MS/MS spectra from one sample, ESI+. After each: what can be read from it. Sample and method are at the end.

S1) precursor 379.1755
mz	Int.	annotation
379.1738	100.0	precursor
301.1431	77.1	C18H21O4+ loss of C2H6O3
241.1228	59.1	C16H17O2+
319.1539	58.7	C18H23O5+ loss of C2H4O2
227.1073	53.1	C15H15O2+
199.1116	49.1	C14H15O+
259.1324	48.2	C16H19O3+
273.1484	47.3	C17H21O3+
329.1380	46.8	C19H21O5+ loss of CH6O2
269.1169	45.8	C17H17O3+
287.1275	44.5	C17H19O4+ loss of C3H8O3
213.1273	43.0	C15H17O+
347.1489	41.4	C19H23O6+ loss of CH4O
255.1379	41.4	C17H19O2+
185.0956	40.0	C13H13O+
269.1527	39.6	C18H21O2+
361.1622	38.7
171.1170	37.7	C13H15+
119.0855	37.5	C9H11+
283.1691	36.9	C19H23O2+ loss of CH4O5
283.1327	36.9	C18H19O3+ loss of C2H8O4
245.1170	36.4	C15H17O3+
Annotation: The ion is C20H27O7+. Confidence 1.00. Retention 8.0 min.

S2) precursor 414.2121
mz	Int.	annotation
96.0808	100.0
365.1597	57.7	C19H25O7+ loss of CH7NO
379.1742	50.4	C20H27O7+ loss of H2O + NH3
347.1489	46.1	C19H23O6+ loss of CH9NO2
319.1536	45.3	C18H23O5+ loss of C2H9NO3
287.1277	39.9	C17H19O4+
305.1380	36.3	C17H21O5+
301.1430	32.9	C18H21O4+
259.1326	31.4
245.1174	28.9
315.1223	23.1	C18H19O5+ loss of C2H13NO3
241.1225	22.8
397.1869	22.7	C20H29O8+ loss of NH3
337.1650	22.5	C18H25O6+ loss of C2H7NO2
273.1486	21.9	C17H21O3+
351.1809	19.3	C19H27O6+ loss of CH5NO2
277.1434	18.9	C16H21O4+
227.1071	18.2	C15H15O2+
269.1171	18.1	C17H17O3+
231.1373	17.6	C15H19O2+
333.1323	17.6	C18H21O6+ loss of C2H11NO2
291.1588	17.2	C17H23O4+
Annotation: The ion is C20H32NO8+. Confidence 1.00. Retention 8.0 min.

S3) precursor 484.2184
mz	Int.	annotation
417.1980	100.0	C19H31NO9+•
435.1570	94.4
389.2008	77.2
399.1824	69.7
371.1861	69.6	C22H27O5+
375.1409	67.7
357.1693	67.2	C21H25O5+
389.1544	66.9
311.1637	65.8	C20H23O3+
449.2264	65.7
329.1410	65.2
297.1479	64.4
385.1649	63.8	C22H25O6+ loss of CH9NO4
357.1315	62.1
241.1232	61.6	C16H17O2+
329.1743	61.0	C20H25O4+
269.1172	58.9
343.1544	56.4	C20H23O5+
301.1430	56.3	C18H21O4+
339.1598	54.0	C21H23O4+
297.1116	52.4
417.1505	52.2
Annotation: The ion is C23H34NO10+. Confidence 0.98. Retention 8.1 min.

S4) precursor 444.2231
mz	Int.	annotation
377.1582	100.0	C20H25O7+ loss of CH9NO2
395.1726	98.1
349.1650	85.0	C19H25O6+ loss of C2H9NO3
317.1383	82.6	C18H21O5+
335.1486	68.4	C18H23O6+
289.1433	66.8
409.1867	64.6	C21H29O8+ loss of H2O + NH3
299.1273	62.5	C18H19O4+
271.1325	59.7
345.1338	56.8	C19H21O6+ loss of C2H13NO3
215.1066	56.6	C14H15O2+
367.1761	56.4	C19H27O7+ loss of C2H7NO2
275.1276	55.1
331.1537	55.0	C19H23O5+
303.1226	53.3
257.1175	48.9
285.1119	48.1
363.1443	46.2	C19H23O7+ loss of C2H11NO2
381.1918	43.3	C20H29O7+ loss of CH5NO2
229.1233	42.9	C15H17O2+
303.1588	42.7	C18H23O4+
243.1015	42.6	C15H15O3+
Annotation: Ion C21H34NO9+, likely [M+NH4]+ of C21H30O9; structure open. Confidence 0.96. Retention 8.0 min.

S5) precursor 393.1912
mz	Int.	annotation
393.1901	100.0	precursor
315.1585	97.1	C19H23O4+ loss of C2H6O3
301.1433	70.5	C18H21O4+ loss of C3H8O3
255.1381	67.1	C17H19O2+
343.1542	66.3	C20H23O5+ loss of CH6O2
241.1226	64.5	C16H17O2+
283.1326	54.7	C18H19O3+
375.1803	54.4	C21H27O6+ loss of H2O
297.1484	54.1	C19H21O3+ loss of C2H8O4
361.1647	53.8	C20H25O6+ loss of CH4O
333.1699	48.9	C19H25O5+ loss of C2H4O2
269.1527	48.1	C18H21O2+
273.1484	46.5	C17H21O3+
213.1272	45.8	C15H17O+
199.1118	45.0	C14H15O+
157.1011	44.9	C12H13+
171.1166	43.8	C13H15+
227.1073	43.1	C15H15O2+
213.0919	42.0	C14H13O2+
227.1425	40.6	C16H19O+
185.0961	39.7	C13H13O+
287.1279	39.6	C17H19O4+
Annotation: The ion is C21H29O7+. Confidence 1.00. Retention 8.0 min.

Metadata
Source given for the study: environmental samples
MS platform: Q Exactive
Sample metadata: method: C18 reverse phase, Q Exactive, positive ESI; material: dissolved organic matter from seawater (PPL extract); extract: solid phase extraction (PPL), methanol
Study: Lab ETNP 2017 and 2018
